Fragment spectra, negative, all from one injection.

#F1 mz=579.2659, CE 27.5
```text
> 537.3284=83
> 520.3219=34
> 520.2468=48
> 519.3181=252
> 519.2440=361 [C24H39O12-]
> 387.2024=33
> 301.0320=131
> 300.0274=1000 [C15H8O7-•]
> 286.0446=66
> 285.0400=535 [C15H9O6-]
> 284.0326=322 [C15H8O6-•]
> 272.0289=80
> 271.0247=565
> 257.0455=55 [C14H9O5-]
> 256.0340=62
> 255.0296=570
> 245.1754=30
> 243.0296=118 [C13H7O5-]
> 229.0500=66 [C13H9O4-]
> 227.0345=203 [C13H7O4-]
> 191.0553=72 [C7H11O6-]
> 161.0449=40
> 151.0027=46
> 149.0445=35
> 125.0230=33
> 113.0232=80
> 101.0232=163
> 99.0075=57
> 96.9590=38
> 93.0333=36
> 89.0231=104
> 85.0282=93
> 83.0127=34
> 73.0282=93
> 71.0125=219
> 59.0125=306
```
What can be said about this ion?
The ion is C26H43O14-. Confidence 0.91.

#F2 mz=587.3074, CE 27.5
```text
> 489.1408=20
> 355.1032=19
> 339.2535=19
> 295.0807=38
> 292.2003=107
> 291.1966=1000 [C18H27O3-]
> 273.1868=40 [C18H25O2-]
> 253.0926=150 [C9H17O8-]
> 247.2061=61 [C17H27O-]
> 235.0610=77 [C12H11O5-]
> 230.0939=27
> 209.1172=18
> 201.1126=41 [C10H17O4-]
> 197.1179=66 [C11H17O3-]
> 193.0500=35
> 191.0552=30
> 179.0340=21
> 176.0470=25
> 175.0396=41 [C10H7O3-]
> 171.1020=59 [C9H15O3-]
> 165.1276=119
> 161.0235=27
> 160.0161=24
> 135.0438=26
> 134.0365=55
> 119.0338=31
> 113.0234=30
> 101.0231=78
> 93.0332=18
> 89.0233=64
> 87.0074=22
> 85.0283=24
> 71.0125=99
> 61.9870=37
> 59.0125=270
> 57.0331=17
```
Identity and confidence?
The ion is C29H47O12-. Likely class: Fatty Acyls. Confidence 0.95.
Chance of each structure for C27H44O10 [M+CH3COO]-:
- 14% CCC=CCC1C(=O)C=CC1CCCCCCCC(=O)OCC(O)COC1OC(CO)C(O)C(O)C1O
- 86% not listed

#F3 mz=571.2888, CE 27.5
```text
> 571.2888=969 [precursor]
> 391.2244=10
> 333.0569=13
> 315.0491=144 [C9H16O10P-]
> 259.0231=12
> 256.2357=73
> 255.2327=766 [C16H31O2-]
> 242.0152=12
> 241.0117=268 [C6H10O8P-]
> 223.0007=101 [C6H8O7P-]
> 171.0056=20
> 153.9987=19
> 152.9949=1000
> 150.9796=12
> 96.9685=124
> 78.9578=658
```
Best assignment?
lysophosphatidylinositol; LPI 16:0; C25H49O12P; [M-H]-.

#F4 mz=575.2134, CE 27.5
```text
> 435.1624=151
> 434.1579=1000 [C22H26O9-•]
> 433.1501=385 [C22H25O9-]
> 375.1454=117 [C20H23O7-]
> 373.1289=123 [C20H21O7-]
> 315.1237=414 [C18H19O5-]
> 313.1073=112
> 273.1131=285 [C16H17O4-]
> 271.0975=126 [C16H15O4-]
> 268.0736=92
> 255.1024=422 [C16H15O3-]
> 253.0867=116 [C16H13O3-]
> 229.1229=371 [C15H17O2-]
> 227.1071=267 [C15H15O2-]
> 226.0634=97
> 225.0559=77 [C14H9O3-]
> 213.0917=122 [C14H13O2-]
> 211.0755=76
> 201.0911=91
> 200.0827=66
> 199.0758=180 [C13H11O2-]
> 197.0600=143 [C13H9O2-]
> 187.0757=271 [C12H11O2-]
> 175.0755=76
> 163.0752=75
> 161.0236=78
> 159.0444=84 [C10H7O2-]
> 149.0600=95 [C9H9O2-]
> 135.0442=82
> 133.0283=64
> 101.0233=78
> 99.0075=130
> 87.0076=122
> 85.0281=101
> 71.0125=114
> 59.0126=209
```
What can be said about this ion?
The ion is C29H35O12-. Confidence 0.99.

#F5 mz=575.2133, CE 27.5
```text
> 435.1626=139
> 434.1576=1000 [C22H26O9-•]
> 433.1503=367 [C22H25O9-]
> 375.1444=101 [C20H23O7-]
> 374.1357=73
> 373.1294=116 [C20H21O7-]
> 315.1237=445 [C18H19O5-]
> 313.1087=134 [C18H17O5-]
> 273.1132=324 [C16H17O4-]
> 271.0974=133 [C16H15O4-]
> 255.1024=393 [C16H15O3-]
> 253.0869=112 [C16H13O3-]
> 229.1229=347 [C15H17O2-]
> 227.1071=271 [C15H15O2-]
> 226.0633=104 [C14H10O3-•]
> 225.0553=70 [C14H9O3-]
> 213.0916=129 [C14H13O2-]
> 211.0761=60 [C14H11O2-]
> 201.0918=88 [C13H13O2-]
> 200.0829=66
> 199.0759=200 [C13H11O2-]
> 198.0671=65
> 197.0602=149 [C13H9O2-]
> 187.0757=291
> 185.0597=60
> 161.0236=90 [C9H5O3-]
> 159.0442=93
> 149.0599=107
> 139.0756=67 [C8H11O2-]
> 135.0442=83
> 101.0232=59
> 99.0076=167
> 87.0074=147
> 85.0282=96
> 71.0125=142
> 59.0125=232
```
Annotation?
The ion is C29H35O12-. Confidence 0.99.

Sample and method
Species named by the depositors: Liriodendron chinense
Mass spectrometer: Q Exactive
Data set: Reference metabolome of Liriodendron chinense, several tissues, redundant spectra removed
